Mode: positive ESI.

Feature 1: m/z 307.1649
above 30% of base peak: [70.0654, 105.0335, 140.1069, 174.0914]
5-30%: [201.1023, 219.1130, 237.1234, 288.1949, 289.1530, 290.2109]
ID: Ion C16H23N2O4+, likely [M+H]+ of C16H22N2O4; structure open. RT 139 s.
Fragment ions: 70.0654 = C4H8N+; 105.0335 = C7H5O+; 140.1069 = C8H14NO+; 174.0914 = C11H12NO+; 201.1023 = C12H13N2O+; 219.1130 = C12H15N2O2+; 237.1234 = C12H17N2O3+; 289.1530 = C16H21N2O3+

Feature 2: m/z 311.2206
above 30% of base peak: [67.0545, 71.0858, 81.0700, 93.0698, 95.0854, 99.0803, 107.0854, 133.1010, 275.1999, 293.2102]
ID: Composition C18H31O4+; not identified further. Class: Fatty Acyls. RT 208 s.
Fragment ions: 67.0545 = C5H7+; 71.0858 = C5H11+; 81.0700 = C6H9+; 93.0698 = C7H9+; 95.0854 = C7H11+; 99.0803 = C6H11O+; 107.0854 = C8H11+; 133.1010 = C10H13+; 275.1999 = C18H27O2+; 293.2102 = C18H29O3+

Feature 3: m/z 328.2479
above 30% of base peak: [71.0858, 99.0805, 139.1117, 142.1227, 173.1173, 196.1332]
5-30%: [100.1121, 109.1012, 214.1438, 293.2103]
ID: Composition C18H34NO4+; not identified further. RT 168 s.
Fragment ions: 71.0858 = C5H11+; 99.0805 = C6H11O+; 100.1121 = C6H14N+; 109.1012 = C8H13+; 139.1117 = C9H15O+; 142.1227 = C8H16NO+; 173.1173 = C9H17O3+; 196.1332 = C11H18NO2+; 214.1438 = C11H20NO3+; 293.2103 = C18H29O3+

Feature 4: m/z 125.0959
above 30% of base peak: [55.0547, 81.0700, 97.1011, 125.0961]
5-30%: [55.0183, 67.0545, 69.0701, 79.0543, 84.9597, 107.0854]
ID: Composition C8H13O+; not identified further. RT 140 s.
Fragment ions: 55.0183 = C3H3O+; 55.0547 = C4H7+; 67.0545 = C5H7+; 69.0701 = C5H9+; 79.0543 = C6H7+; 81.0700 = C6H9+; 97.1011 = C7H13+; 107.0854 = C8H11+; 125.0961 = C8H13O+ precursor

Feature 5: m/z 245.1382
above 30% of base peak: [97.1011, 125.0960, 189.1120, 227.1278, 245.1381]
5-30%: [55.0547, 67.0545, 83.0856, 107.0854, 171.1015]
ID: Composition C12H21O5+; not identified further. RT 135 s.
Fragment ions: 55.0547 = C4H7+; 67.0545 = C5H7+; 83.0856 = C6H11+; 97.1011 = C7H13+; 107.0854 = C8H11+; 125.0960 = C8H13O+; 171.1015 = C9H15O3+; 189.1120 = C9H17O4+; 227.1278 = C12H19O4+; 245.1381 = C12H21O5+ precursor

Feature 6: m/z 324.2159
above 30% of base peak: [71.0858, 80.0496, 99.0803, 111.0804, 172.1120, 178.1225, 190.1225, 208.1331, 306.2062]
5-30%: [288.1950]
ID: Composition C18H30NO4+; not identified further. RT 208 s.
Fragment ions: 71.0858 = C5H11+; 80.0496 = C5H6N+; 99.0803 = C6H11O+; 111.0804 = C7H11O+; 172.1120 = C12H14N+; 178.1225 = C11H16NO+; 190.1225 = C12H16NO+; 208.1331 = C12H18NO2+; 288.1950 = C18H26NO2+; 306.2062 = C18H28NO3+

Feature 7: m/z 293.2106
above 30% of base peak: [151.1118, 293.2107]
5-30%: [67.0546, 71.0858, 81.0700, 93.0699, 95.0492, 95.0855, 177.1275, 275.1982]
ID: Composition C18H29O3+; not identified further. RT 168 s.
Fragment ions: 67.0546 = C5H7+; 71.0858 = C5H11+; 81.0700 = C6H9+; 93.0699 = C7H9+; 95.0492 = C6H7O+; 95.0855 = C7H11+; 151.1118 = C10H15O+; 177.1275 = C12H17O+; 293.2107 = C18H29O3+ precursor

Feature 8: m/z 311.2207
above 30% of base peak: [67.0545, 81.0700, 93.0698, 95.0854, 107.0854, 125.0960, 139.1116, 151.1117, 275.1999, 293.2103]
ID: Composition C18H31O4+; not identified further. Class: Fatty Acyls. RT 186 s.
Fragment ions: 67.0545 = C5H7+; 81.0700 = C6H9+; 93.0698 = C7H9+; 95.0854 = C7H11+; 107.0854 = C8H11+; 125.0960 = C8H13O+; 139.1116 = C9H15O+; 151.1117 = C10H15O+; 275.1999 = C18H27O2+; 293.2103 = C18H29O3+

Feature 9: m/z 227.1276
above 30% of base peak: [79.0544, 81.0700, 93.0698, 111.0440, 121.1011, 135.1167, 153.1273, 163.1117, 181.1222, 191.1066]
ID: Composition C12H19O4+; not identified further. RT 178 s.
Fragment ions: 79.0544 = C6H7+; 81.0700 = C6H9+; 93.0698 = C7H9+; 111.0440 = C6H7O2+; 121.1011 = C9H13+; 135.1167 = C10H15+; 153.1273 = C10H17O+; 163.1117 = C11H15O+; 181.1222 = C11H17O2+; 191.1066 = C12H15O2+

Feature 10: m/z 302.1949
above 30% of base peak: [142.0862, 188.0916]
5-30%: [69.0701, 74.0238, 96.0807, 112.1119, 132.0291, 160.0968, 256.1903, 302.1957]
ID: Ion C15H28NO5+, likely [M+H]+ of C15H27NO5; structure open. Class: Carboxylic acids and derivatives. RT 131 s.
Fragment ions: 69.0701 = C5H9+; 74.0238 = C2H4NO2+; 96.0807 = C6H10N+; 112.1119 = C7H14N+; 132.0291 = C4H6NO4+; 142.0862 = C7H12NO2+; 160.0968 = C7H14NO3+; 188.0916 = C8H14NO4+; 256.1903 = C14H26NO3+; 302.1957 = C15H28NO5+ precursor

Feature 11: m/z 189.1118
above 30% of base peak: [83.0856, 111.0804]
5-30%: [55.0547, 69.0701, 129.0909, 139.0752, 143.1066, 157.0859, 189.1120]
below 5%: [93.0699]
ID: Composition C9H17O4+; not identified further. RT 156 s.
Fragment ions: 55.0547 = C4H7+; 69.0701 = C5H9+; 83.0856 = C6H11+; 93.0699 = C7H9+; 111.0804 = C7H11O+; 129.0909 = C7H13O2+; 139.0752 = C8H11O2+; 143.1066 = C8H15O2+; 157.0859 = C8H13O3+; 189.1120 = C9H17O4+ precursor

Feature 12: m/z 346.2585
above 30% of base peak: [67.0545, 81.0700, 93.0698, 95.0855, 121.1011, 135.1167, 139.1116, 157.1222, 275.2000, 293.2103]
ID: Ion C18H36NO5+, likely [M+NH4]+ of C18H32O5; structure open. RT 201 s.
Fragment ions: 67.0545 = C5H7+; 81.0700 = C6H9+; 93.0698 = C7H9+; 95.0855 = C7H11+; 121.1011 = C9H13+; 135.1167 = C10H15+; 139.1116 = C9H15O+; 157.1222 = C9H17O2+; 275.2000 = C18H27O2+; 293.2103 = C18H29O3+

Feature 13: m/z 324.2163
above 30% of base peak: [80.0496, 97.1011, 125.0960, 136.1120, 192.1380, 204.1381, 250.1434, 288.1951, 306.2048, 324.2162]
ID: Composition C18H30NO4+; not identified further. RT 197 s.
Fragment ions: 80.0496 = C5H6N+; 97.1011 = C7H13+; 125.0960 = C8H13O+; 136.1120 = C9H14N+; 192.1380 = C12H18NO+; 204.1381 = C13H18NO+; 250.1434 = C14H20NO3+; 288.1951 = C18H26NO2+; 306.2048 = C18H28NO3+; 324.2162 = C18H30NO4+ precursor

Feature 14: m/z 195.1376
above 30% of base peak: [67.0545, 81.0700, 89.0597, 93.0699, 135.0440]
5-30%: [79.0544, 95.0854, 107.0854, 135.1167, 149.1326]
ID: Composition C12H19O2+; not identified further. RT 205 s.
Fragment ions: 67.0545 = C5H7+; 79.0544 = C6H7+; 81.0700 = C6H9+; 93.0699 = C7H9+; 95.0854 = C7H11+; 107.0854 = C8H11+; 135.1167 = C10H15+; 149.1326 = C11H17+

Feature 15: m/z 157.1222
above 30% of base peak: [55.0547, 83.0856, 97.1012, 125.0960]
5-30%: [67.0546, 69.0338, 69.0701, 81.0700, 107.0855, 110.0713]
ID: Composition C9H17O2+; not identified further. RT 177 s.
Fragment ions: 55.0547 = C4H7+; 67.0546 = C5H7+; 69.0338 = C4H5O+; 69.0701 = C5H9+; 81.0700 = C6H9+; 83.0856 = C6H11+; 97.1012 = C7H13+; 107.0855 = C8H11+; 125.0960 = C8H13O+

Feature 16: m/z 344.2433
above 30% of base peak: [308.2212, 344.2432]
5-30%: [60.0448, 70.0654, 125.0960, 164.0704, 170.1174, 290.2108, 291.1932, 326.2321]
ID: Composition C18H34NO5+; not identified further. RT 146 s.
Fragment ions: 60.0448 = C2H6NO+; 70.0654 = C4H8N+; 125.0960 = C8H13O+; 164.0704 = C9H10NO2+; 170.1174 = C9H16NO2+; 290.2108 = C18H28NO2+; 308.2212 = C18H30NO3+; 326.2321 = C18H32NO4+; 344.2432 = C18H34NO5+ precursor

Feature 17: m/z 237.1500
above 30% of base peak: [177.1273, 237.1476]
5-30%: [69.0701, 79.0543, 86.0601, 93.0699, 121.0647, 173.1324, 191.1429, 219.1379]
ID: Composition C14H21O3+; not identified further. RT 152 s.
Fragment ions: 69.0701 = C5H9+; 79.0543 = C6H7+; 93.0699 = C7H9+; 121.0647 = C8H9O+; 173.1324 = C13H17+; 177.1273 = C12H17O+; 191.1429 = C13H19O+; 219.1379 = C14H19O2+; 237.1476 = C14H21O3+ precursor

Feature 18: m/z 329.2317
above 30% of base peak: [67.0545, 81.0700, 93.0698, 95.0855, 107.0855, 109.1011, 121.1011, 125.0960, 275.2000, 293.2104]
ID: Composition C18H33O5+; not identified further. RT 189 s.
Fragment ions: 67.0545 = C5H7+; 81.0700 = C6H9+; 93.0698 = C7H9+; 95.0855 = C7H11+; 107.0855 = C8H11+; 109.1011 = C8H13+; 121.1011 = C9H13+; 125.0960 = C8H13O+; 275.2000 = C18H27O2+; 293.2104 = C18H29O3+

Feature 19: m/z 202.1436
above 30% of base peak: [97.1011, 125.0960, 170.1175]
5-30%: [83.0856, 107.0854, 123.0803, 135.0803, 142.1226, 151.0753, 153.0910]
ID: Ion C10H20NO3+, likely [M+H]+ of C10H19NO3; structure open. Class: Fatty Acyls. RT 147 s.
Ranked candidates for C10H19NO3 [M+H]+: methyl 9-amino-9-oxononanoate, COC(=O)CCCCCCCC(N)=O (42%); 10-amino-10-oxodecanoic acid, NC(=O)CCCCCCCCC(=O)O (3%); 8-amino-3,6-dimethyl-8-oxooctanoic acid, CC(CCC(C)CC(=O)O)CC(N)=O (3%); other (52%)
Fragment ions: 83.0856 = C6H11+; 97.1011 = C7H13+; 107.0854 = C8H11+; 123.0803 = C8H11O+; 125.0960 = C8H13O+; 135.0803 = C9H11O+; 142.1226 = C8H16NO+; 153.0910 = C9H13O2+; 170.1175 = C9H16NO2+

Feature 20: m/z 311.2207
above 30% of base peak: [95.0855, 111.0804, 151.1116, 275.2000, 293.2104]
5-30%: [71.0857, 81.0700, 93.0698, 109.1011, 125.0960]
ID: Composition C18H31O4+; not identified further. RT 197 s.
Fragment ions: 71.0857 = C5H11+; 81.0700 = C6H9+; 93.0698 = C7H9+; 95.0855 = C7H11+; 109.1011 = C8H13+; 111.0804 = C7H11O+; 125.0960 = C8H13O+; 151.1116 = C10H15O+; 275.2000 = C18H27O2+; 293.2104 = C18H29O3+

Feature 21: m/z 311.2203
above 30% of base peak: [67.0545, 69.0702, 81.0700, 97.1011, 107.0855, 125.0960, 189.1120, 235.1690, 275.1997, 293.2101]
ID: Composition C18H31O4+; not identified further. RT 145 s.
Fragment ions: 67.0545 = C5H7+; 69.0702 = C5H9+; 81.0700 = C6H9+; 97.1011 = C7H13+; 107.0855 = C8H11+; 125.0960 = C8H13O+; 189.1120 = C9H17O4+; 235.1690 = C15H23O2+; 275.1997 = C18H27O2+; 293.2101 = C18H29O3+

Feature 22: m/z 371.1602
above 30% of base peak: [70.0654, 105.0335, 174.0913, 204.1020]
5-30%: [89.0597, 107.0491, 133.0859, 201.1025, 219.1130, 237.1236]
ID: Ion C20H23N2O5+, likely [M+H]+ of C20H22N2O5; structure open. Class: Carboxylic acids and derivatives. RT 138 s.
Ranked candidates for C20H22N2O5 [M+H]+: O=C(Cc1ccc(O)cc1)NC(CCCNC(=O)c1ccccc1)C(=O)O (in silico) (15%); other (85%)
Fragment ions: 70.0654 = C4H8N+; 105.0335 = C7H5O+; 107.0491 = C7H7O+; 174.0913 = C11H12NO+; 201.1025 = C12H13N2O+; 204.1020 = C12H14NO2+; 219.1130 = C12H15N2O2+; 237.1236 = C12H17N2O3+

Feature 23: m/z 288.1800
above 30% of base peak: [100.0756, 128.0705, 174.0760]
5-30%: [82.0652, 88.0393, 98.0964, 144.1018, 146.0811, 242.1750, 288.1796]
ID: Ion C14H26NO5+, likely [M+H]+ of C14H25NO5; structure open. Class: Carboxylic acids and derivatives. RT 136 s.
Fragment ions: 82.0652 = C5H8N+; 88.0393 = C3H6NO2+; 98.0964 = C6H12N+; 100.0756 = C5H10NO+; 128.0705 = C6H10NO2+; 144.1018 = C7H14NO2+; 146.0811 = C6H12NO3+; 174.0760 = C7H12NO4+; 242.1750 = C13H24NO3+; 288.1796 = C14H26NO5+ precursor

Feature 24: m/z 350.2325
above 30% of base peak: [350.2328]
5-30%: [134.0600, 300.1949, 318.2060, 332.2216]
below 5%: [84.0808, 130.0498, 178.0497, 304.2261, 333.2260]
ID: Composition C20H32NO4+; not identified further. RT 162 s.
Fragment ions: 84.0808 = C5H10N+; 130.0498 = C5H8NO3+; 134.0600 = C8H8NO+; 178.0497 = C9H8NO3+; 300.1949 = C19H26NO2+; 304.2261 = C19H30NO2+; 318.2060 = C19H28NO3+; 332.2216 = C20H30NO3+; 350.2328 = C20H32NO4+ precursor

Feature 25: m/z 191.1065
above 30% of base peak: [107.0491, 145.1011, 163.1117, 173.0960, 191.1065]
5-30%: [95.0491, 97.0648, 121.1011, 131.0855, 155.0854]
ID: Composition C12H15O2+; not identified further. RT 142 s.
Fragment ions: 95.0491 = C6H7O+; 97.0648 = C6H9O+; 107.0491 = C7H7O+; 121.1011 = C9H13+; 131.0855 = C10H11+; 145.1011 = C11H13+; 155.0854 = C12H11+; 163.1117 = C11H15O+; 173.0960 = C12H13O+; 191.1065 = C12H15O2+ precursor

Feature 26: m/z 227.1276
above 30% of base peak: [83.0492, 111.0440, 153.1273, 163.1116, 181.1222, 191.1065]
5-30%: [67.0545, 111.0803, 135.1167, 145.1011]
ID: Composition C12H19O4+; not identified further. Possibly formed in the source. RT 150 s.
Fragment ions: 67.0545 = C5H7+; 83.0492 = C5H7O+; 111.0440 = C6H7O2+; 111.0803 = C7H11O+; 135.1167 = C10H15+; 145.1011 = C11H13+; 153.1273 = C10H17O+; 163.1116 = C11H15O+; 181.1222 = C11H17O2+; 191.1065 = C12H15O2+

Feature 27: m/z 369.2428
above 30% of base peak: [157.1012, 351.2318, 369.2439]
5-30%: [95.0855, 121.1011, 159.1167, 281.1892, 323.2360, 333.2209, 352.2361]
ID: Composition C24H33O3+; not identified further. Class: Steroids and steroid derivatives. Possibly formed in the source. RT 195 s.
Fragment ions: 95.0855 = C7H11+; 121.1011 = C9H13+; 157.1012 = C12H13+; 159.1167 = C12H15+; 281.1892 = C20H25O+; 323.2360 = C23H31O+; 333.2209 = C24H29O+; 351.2318 = C24H31O2+; 369.2439 = C24H33O3+ precursor

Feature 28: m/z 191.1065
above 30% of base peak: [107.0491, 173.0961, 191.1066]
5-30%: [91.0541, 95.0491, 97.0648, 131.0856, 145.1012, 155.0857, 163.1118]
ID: Composition C12H15O2+; not identified further. RT 174 s.
Fragment ions: 91.0541 = C7H7+; 95.0491 = C6H7O+; 97.0648 = C6H9O+; 107.0491 = C7H7O+; 131.0856 = C10H11+; 145.1012 = C11H13+; 155.0857 = C12H11+; 163.1118 = C11H15O+; 173.0961 = C12H13O+; 191.1066 = C12H15O2+ precursor

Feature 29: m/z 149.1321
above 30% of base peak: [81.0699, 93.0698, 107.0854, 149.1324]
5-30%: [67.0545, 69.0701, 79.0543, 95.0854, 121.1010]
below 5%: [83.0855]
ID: Composition C11H17+; not identified further. RT 183 s.
Fragment ions: 67.0545 = C5H7+; 69.0701 = C5H9+; 79.0543 = C6H7+; 81.0699 = C6H9+; 83.0855 = C6H11+; 93.0698 = C7H9+; 95.0854 = C7H11+; 107.0854 = C8H11+; 121.1010 = C9H13+; 149.1324 = C11H17+ precursor

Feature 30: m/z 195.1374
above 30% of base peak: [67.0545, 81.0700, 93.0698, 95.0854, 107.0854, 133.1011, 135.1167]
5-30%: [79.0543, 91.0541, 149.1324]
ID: Composition C12H19O2+; not identified further. RT 183 s.
Fragment ions: 67.0545 = C5H7+; 79.0543 = C6H7+; 81.0700 = C6H9+; 91.0541 = C7H7+; 93.0698 = C7H9+; 95.0854 = C7H11+; 107.0854 = C8H11+; 133.1011 = C10H13+; 135.1167 = C10H15+; 149.1324 = C11H17+

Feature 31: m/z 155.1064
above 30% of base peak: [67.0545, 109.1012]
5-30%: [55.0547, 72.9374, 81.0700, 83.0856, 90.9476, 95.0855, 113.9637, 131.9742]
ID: Composition C9H15O2+; not identified further. RT 187 s.
Fragment ions: 55.0547 = C4H7+; 67.0545 = C5H7+; 81.0700 = C6H9+; 83.0856 = C6H11+; 95.0855 = C7H11+; 109.1012 = C8H13+

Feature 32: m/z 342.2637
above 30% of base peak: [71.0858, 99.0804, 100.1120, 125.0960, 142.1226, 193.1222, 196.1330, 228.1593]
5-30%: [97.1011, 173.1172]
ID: Ion formula probably C19H36NO4+. RT 193 s.
Fragment ions: 71.0858 = C5H11+; 97.1011 = C7H13+; 99.0804 = C6H11O+; 100.1120 = C6H14N+; 125.0960 = C8H13O+; 142.1226 = C8H16NO+; 173.1172 = C9H17O3+; 196.1330 = C11H18NO2+; 228.1593 = C12H22NO3+

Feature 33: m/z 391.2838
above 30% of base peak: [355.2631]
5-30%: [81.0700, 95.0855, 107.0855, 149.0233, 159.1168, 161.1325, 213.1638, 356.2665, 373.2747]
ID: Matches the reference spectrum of cholic acid. Formula C24H40O5, ion [M+H-H2O]+, structure CC(CCC(=O)O)C1CCC2C3C(O)CC4CC(O)CCC4(C)C3CC(O)C12C. The spectrum does not separate it from 1beta,3alpha,7alpha-Trihydroxy-5beta-cholan-24-oic Acid (CC(CCC(=O)O)C1CCC2C3C(O)CC4CC(O)CC(O)C4(C)C3CCC12C). Class: Lipids and lipid-like molecules > Steroids and steroid derivatives. RT 205 s.
Fragment ions: 81.0700 = C6H9+; 95.0855 = C7H11+; 107.0855 = C8H11+; 159.1168 = C12H15+; 161.1325 = C12H17+; 213.1638 = C16H21+; 355.2631 = C24H35O2+; 373.2747 = C24H37O3+

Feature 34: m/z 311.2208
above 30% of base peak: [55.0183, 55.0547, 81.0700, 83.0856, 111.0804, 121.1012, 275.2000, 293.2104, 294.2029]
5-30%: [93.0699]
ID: Composition C18H31O4+; not identified further. RT 175 s.
Fragment ions: 55.0183 = C3H3O+; 55.0547 = C4H7+; 81.0700 = C6H9+; 83.0856 = C6H11+; 93.0699 = C7H9+; 111.0804 = C7H11O+; 121.1012 = C9H13+; 275.2000 = C18H27O2+; 293.2104 = C18H29O3+

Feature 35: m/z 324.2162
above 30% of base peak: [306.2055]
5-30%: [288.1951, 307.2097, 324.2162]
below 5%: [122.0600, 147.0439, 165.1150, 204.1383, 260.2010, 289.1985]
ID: Ion C18H30NO4+, likely [M+H]+ of C18H29NO4; structure open. RT 156 s.
Fragment ions: 288.1951 = C18H26NO2+; 306.2055 = C18H28NO3+; 324.2162 = C18H30NO4+ precursor

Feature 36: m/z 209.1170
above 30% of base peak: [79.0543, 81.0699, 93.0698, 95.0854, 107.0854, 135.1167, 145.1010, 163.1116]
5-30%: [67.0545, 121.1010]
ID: Composition C12H17O3+; not identified further. RT 166 s.
Fragment ions: 67.0545 = C5H7+; 79.0543 = C6H7+; 81.0699 = C6H9+; 93.0698 = C7H9+; 95.0854 = C7H11+; 107.0854 = C8H11+; 121.1010 = C9H13+; 135.1167 = C10H15+; 145.1010 = C11H13+; 163.1116 = C11H15O+

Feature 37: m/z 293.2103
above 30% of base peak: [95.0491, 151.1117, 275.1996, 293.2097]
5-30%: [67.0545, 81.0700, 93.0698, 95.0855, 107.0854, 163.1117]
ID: Composition C18H29O3+; not identified further. RT 178 s.
Fragment ions: 67.0545 = C5H7+; 81.0700 = C6H9+; 93.0698 = C7H9+; 95.0491 = C6H7O+; 95.0855 = C7H11+; 107.0854 = C8H11+; 151.1117 = C10H15O+; 163.1117 = C11H15O+; 275.1996 = C18H27O2+; 293.2097 = C18H29O3+ precursor

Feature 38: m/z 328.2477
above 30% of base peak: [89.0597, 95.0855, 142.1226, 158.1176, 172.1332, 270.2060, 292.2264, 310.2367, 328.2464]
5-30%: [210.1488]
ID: Ion C18H34NO4+, likely [M+H]+ of C18H33NO4; structure open. RT 146 s.
Fragment ions: 95.0855 = C7H11+; 142.1226 = C8H16NO+; 158.1176 = C8H16NO2+; 172.1332 = C9H18NO2+; 210.1488 = C12H20NO2+; 270.2060 = C15H28NO3+; 292.2264 = C18H30NO2+; 310.2367 = C18H32NO3+; 328.2464 = C18H34NO4+ precursor

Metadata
Source given for the study: environmental samples
Acquired on: Q Exactive
Preparation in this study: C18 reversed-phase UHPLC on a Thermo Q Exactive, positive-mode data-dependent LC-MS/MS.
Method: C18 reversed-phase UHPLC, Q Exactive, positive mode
Project: EMP 500 Metabolomics
Tags: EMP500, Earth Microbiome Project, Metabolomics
